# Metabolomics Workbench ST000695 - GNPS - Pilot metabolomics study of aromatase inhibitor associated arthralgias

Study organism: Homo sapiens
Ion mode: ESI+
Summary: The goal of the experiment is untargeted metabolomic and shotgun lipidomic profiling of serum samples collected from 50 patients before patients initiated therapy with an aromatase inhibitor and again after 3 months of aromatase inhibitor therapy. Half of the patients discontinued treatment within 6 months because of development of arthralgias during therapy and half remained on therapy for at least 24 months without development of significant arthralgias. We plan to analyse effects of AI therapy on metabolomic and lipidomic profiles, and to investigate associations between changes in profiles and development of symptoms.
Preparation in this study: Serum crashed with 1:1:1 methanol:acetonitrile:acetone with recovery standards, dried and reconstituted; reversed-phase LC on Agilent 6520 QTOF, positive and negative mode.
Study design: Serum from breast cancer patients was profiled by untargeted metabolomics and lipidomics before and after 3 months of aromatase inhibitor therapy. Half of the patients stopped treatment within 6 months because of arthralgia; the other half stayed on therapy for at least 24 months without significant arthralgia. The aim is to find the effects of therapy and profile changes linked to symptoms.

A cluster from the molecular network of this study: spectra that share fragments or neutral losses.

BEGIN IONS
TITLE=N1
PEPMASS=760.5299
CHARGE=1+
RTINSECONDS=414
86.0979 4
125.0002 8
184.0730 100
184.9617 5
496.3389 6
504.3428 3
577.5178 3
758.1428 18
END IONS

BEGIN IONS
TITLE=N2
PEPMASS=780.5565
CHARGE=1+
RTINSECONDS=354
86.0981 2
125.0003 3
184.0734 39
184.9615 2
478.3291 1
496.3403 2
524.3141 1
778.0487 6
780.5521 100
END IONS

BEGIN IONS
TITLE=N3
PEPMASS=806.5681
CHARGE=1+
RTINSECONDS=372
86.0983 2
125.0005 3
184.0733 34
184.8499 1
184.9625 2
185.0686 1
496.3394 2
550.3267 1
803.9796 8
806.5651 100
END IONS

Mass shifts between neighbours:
N2 = N1 +H4O (20.0266)
N3 = N2 +C2H2 (26.0116)

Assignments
N1: Level 3: PC O-36:8 | C44H74NO7P | [M+H]+.
N2: Level 3: PC 36:5 | C44H78NO8P | [M+H]+.
N3: [M+H]+ of PC 38:6, C46H80NO8P (rule-based lipid annotation).
